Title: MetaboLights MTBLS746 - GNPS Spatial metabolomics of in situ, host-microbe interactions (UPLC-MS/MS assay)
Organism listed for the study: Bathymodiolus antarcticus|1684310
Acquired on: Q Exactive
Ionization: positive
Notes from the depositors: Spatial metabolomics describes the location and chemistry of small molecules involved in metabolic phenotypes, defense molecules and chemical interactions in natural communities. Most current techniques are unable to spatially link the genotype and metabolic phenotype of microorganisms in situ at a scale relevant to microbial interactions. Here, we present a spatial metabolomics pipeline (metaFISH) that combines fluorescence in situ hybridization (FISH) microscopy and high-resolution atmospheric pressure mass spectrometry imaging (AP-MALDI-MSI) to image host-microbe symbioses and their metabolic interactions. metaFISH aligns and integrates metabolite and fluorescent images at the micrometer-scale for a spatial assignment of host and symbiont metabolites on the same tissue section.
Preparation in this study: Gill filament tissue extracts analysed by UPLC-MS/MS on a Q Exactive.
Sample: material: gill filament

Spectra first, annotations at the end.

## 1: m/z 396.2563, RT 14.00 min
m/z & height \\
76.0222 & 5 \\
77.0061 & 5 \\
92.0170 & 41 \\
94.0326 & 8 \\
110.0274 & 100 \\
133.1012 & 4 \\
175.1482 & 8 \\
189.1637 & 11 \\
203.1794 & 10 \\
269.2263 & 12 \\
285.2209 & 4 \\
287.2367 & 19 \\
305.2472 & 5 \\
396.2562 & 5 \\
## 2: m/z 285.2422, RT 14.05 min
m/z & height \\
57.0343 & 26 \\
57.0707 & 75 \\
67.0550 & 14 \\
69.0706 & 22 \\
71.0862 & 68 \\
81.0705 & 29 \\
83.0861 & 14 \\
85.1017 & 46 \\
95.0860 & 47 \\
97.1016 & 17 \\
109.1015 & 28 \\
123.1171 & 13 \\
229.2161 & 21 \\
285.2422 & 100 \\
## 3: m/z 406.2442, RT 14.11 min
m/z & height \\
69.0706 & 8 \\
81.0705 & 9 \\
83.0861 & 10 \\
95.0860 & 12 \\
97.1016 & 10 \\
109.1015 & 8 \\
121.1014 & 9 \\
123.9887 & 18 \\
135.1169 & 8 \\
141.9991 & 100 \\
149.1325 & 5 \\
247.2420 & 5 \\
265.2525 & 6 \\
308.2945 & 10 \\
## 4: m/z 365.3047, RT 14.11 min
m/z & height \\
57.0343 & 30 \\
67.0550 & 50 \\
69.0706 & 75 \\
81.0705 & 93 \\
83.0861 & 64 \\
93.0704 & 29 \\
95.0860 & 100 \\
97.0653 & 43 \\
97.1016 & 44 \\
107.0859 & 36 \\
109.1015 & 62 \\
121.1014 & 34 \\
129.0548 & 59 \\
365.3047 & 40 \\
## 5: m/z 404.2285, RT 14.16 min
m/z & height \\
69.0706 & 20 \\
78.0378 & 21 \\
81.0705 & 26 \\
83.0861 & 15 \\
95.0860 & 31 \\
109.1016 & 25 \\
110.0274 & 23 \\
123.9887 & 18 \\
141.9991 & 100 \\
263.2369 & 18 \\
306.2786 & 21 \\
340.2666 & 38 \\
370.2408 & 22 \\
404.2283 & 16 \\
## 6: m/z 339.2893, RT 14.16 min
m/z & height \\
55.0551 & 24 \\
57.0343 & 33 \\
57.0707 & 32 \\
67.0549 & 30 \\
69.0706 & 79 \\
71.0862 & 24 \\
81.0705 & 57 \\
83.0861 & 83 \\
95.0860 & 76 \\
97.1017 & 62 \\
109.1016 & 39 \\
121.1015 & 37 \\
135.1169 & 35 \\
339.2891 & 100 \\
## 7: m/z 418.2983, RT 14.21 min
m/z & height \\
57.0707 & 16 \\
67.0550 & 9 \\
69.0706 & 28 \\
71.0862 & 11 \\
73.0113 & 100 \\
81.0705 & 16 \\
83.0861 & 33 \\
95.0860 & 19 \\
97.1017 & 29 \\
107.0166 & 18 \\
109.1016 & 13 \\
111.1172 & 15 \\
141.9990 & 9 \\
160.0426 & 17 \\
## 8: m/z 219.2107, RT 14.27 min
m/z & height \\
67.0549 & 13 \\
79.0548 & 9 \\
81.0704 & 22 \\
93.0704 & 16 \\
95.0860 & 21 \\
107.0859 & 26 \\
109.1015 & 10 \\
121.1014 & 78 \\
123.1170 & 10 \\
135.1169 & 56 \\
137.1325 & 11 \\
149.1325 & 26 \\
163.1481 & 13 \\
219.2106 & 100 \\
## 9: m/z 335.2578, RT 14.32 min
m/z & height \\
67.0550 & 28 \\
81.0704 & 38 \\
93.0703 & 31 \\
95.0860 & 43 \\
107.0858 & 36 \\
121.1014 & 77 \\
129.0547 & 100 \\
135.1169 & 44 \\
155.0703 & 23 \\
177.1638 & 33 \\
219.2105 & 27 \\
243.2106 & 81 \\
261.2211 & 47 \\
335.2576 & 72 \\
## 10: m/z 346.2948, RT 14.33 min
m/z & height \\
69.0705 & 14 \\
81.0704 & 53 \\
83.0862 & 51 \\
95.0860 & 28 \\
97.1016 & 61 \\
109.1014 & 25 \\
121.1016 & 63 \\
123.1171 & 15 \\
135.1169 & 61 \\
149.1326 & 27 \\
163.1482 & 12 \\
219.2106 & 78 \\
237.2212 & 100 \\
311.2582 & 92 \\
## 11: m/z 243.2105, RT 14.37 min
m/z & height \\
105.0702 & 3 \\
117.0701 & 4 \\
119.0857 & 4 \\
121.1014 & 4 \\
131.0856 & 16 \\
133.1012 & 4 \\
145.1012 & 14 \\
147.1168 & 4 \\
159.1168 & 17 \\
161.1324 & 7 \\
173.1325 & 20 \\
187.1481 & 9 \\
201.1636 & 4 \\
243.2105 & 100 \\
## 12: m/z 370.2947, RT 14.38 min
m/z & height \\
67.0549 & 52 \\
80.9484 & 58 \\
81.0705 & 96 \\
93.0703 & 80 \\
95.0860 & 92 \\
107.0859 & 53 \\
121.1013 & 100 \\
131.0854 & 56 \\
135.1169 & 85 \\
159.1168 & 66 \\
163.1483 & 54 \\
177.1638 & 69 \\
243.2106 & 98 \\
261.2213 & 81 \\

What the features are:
1 (396.2563): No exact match. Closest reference: FA 20:4 amide of taurine ([M+H]+ 412.2516), shifted by -15.9949 (-O). Ion C22H38NO3S+, neutral C22H37NO3S. The scaffold is a hypothesis.
Fragment ions: 396.2562: precursor; 269.2263: C20H29+; 203.1794: C15H23+; 189.1637: C14H21+; 175.1482: C13H19+; 133.1012: C10H13+; 110.0274: C2H8NO2S+; 92.0170: C2H6NOS+
2 (285.2422): Ion formula C17H33O3+; adduct and structure open. Likely class: Glycerolipids.
Fragment ions: 285.2422: precursor; 229.2161: C14H29O2+ (C3H4O lost); 123.1171: C9H15+; 109.1015: C8H13+; 97.1016: C7H13+; 95.0860: C7H11+; 85.1017: C6H13+; 83.0861: C6H11+; 81.0705: C6H9+; 71.0862: C5H11+; 69.0706: C5H9+; 67.0550: C5H7+; 57.0707: C4H9+; 57.0343: C3H5O+
3 (406.2442): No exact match. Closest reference: FA 18:1 amide of taurine ([M+H]+ 390.2673), shifted by +15.9772 (+S -O). Ion C20H40NO3S2+, neutral C20H39NO3S2. The scaffold is a hypothesis.
Fragment ions: 265.2525: C18H33O+; 247.2420: C18H31+; 149.1325: C11H17+; 141.9991: C2H8NO2S2+; 135.1169: C10H15+; 123.9887: C2H6NOS2+; 121.1014: C9H13+; 109.1015: C8H13+; 97.1016: C7H13+; 95.0860: C7H11+; 83.0861: C6H11+; 81.0705: C6H9+
4 (365.3047): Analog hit: MG 16:1 | [M+H-H2O]+ | delta +54.0470 | +C4H6. Ion formula C23H41O3+. Treat the relationship as a lead only.
Fragment ions: 365.3047: precursor; 121.1014: C9H13+; 109.1015: C8H13+; 107.0859: C8H11+; 97.1016: C7H13+; 97.0653: C6H9O+; 95.0860: C7H11+; 93.0704: C7H9+; 83.0861: C6H11+; 81.0705: C6H9+; 69.0706: C5H9+; 67.0550: C5H7+; 57.0343: C3H5O+
5 (404.2285): C20H38NO3S2+; most likely C20H37NO3S2 as [M+H]+. No structure assigned. Likely class: Fatty Acyls.
Fragment ions: 404.2283: precursor; 370.2408: C20H36NO3S+ (H2S lost); 340.2666: C20H38NOS+ (O2S lost); 263.2369: C18H31O+; 141.9991: C2H8NO2S2+; 123.9887: C2H6NOS2+; 110.0274: C2H8NO2S+; 109.1016: C8H13+; 95.0860: C7H11+; 83.0861: C6H11+; 81.0705: C6H9+; 78.0378: C2H8NS+; 69.0706: C5H9+
6 (339.2893): C21H39O3+; most likely C21H40O4 as [M+H-H2O]+. No structure assigned. Likely class: Glycerolipids.
Fragment ions: 339.2891: precursor; 135.1169: C10H15+; 121.1015: C9H13+; 109.1016: C8H13+; 97.1017: C7H13+; 95.0860: C7H11+; 83.0861: C6H11+; 81.0705: C6H9+; 71.0862: C5H11+; 69.0706: C5H9+; 67.0549: C5H7+; 57.0707: C4H9+; 57.0343: C3H5O+; 55.0551: C4H7+
7 (418.2983): C22H44NO4S+; most likely C22H43NO4S as [M+H]+. No structure assigned.
Fragment ions: 160.0426: C6H10NO2S+; 111.1172: C8H15+; 109.1016: C8H13+; 107.0166: C3H7O2S+; 97.1017: C7H13+; 95.0860: C7H11+; 83.0861: C6H11+; 81.0705: C6H9+; 73.0113: C3H5S+; 71.0862: C5H11+; 69.0706: C5H9+; 67.0550: C5H7+; 57.0707: C4H9+
8 (219.2107): Ion formula C16H27+; adduct and structure open.
Fragment ions: 219.2106: precursor; 163.1481: C12H19+ (C4H8 lost); 149.1325: C11H17+ (C5H10 lost); 137.1325: C10H17+ (C6H10 lost); 135.1169: C10H15+ (C6H12 lost); 123.1170: C9H15+ (C7H12 lost); 121.1014: C9H13+ (C7H14 lost); 109.1015: C8H13+; 107.0859: C8H11+; 95.0860: C7H11+; 93.0704: C7H9+; 81.0704: C6H9+; 79.0548: C6H7+; 67.0549: C5H7+
9 (335.2578): Ion formula C21H35O3+; adduct and structure open.
Fragment ions: 335.2576: precursor; 243.2106: C18H27+ (C3H8O3 lost); 219.2105: C16H27+; 177.1638: C13H21+; 155.0703: C8H11O3+; 135.1169: C10H15+; 129.0547: C6H9O3+; 121.1014: C9H13+; 107.0858: C8H11+; 95.0860: C7H11+; 93.0703: C7H9+; 81.0704: C6H9+; 67.0550: C5H7+
10 (346.2948): Ion formula C19H40NO4+; adduct and structure open. Likely class: Glycerolipids.
Fragment ions: 311.2582: C19H35O3+ (H2O + NH3 lost); 237.2212: C16H29O+; 219.2106: C16H27+; 163.1482: C12H19+; 149.1326: C11H17+; 135.1169: C10H15+; 123.1171: C9H15+; 121.1016: C9H13+; 109.1014: C8H13+; 97.1016: C7H13+; 95.0860: C7H11+; 83.0862: C6H11+; 81.0704: C6H9+; 69.0705: C5H9+
11 (243.2105): Ion formula C18H27+; adduct and structure open.
Fragment ions: 243.2105: precursor; 201.1636: C15H21+ (C3H6 lost); 187.1481: C14H19+ (C4H8 lost); 173.1325: C13H17+ (C5H10 lost); 161.1324: C12H17+ (C6H10 lost); 159.1168: C12H15+ (C6H12 lost); 147.1168: C11H15+ (C7H12 lost); 145.1012: C11H13+ (C7H14 lost); 133.1012: C10H13+; 131.0856: C10H11+; 121.1014: C9H13+; 119.0857: C9H11+; 117.0701: C9H9+; 105.0702: C8H9+
12 (370.2947): C21H36O4, [M+NH4]+: MG 18:3 or an isomer (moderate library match). Double-bond position and branching are not determined. (monoacylglycerol).
Fragment ions: 261.2213: C18H29O+; 243.2106: C18H27+; 163.1483: C12H19+; 159.1168: C12H15+; 135.1169: C10H15+; 131.0854: C10H11+; 121.1013: C9H13+; 107.0859: C8H11+; 95.0860: C7H11+; 93.0703: C7H9+; 81.0705: C6H9+
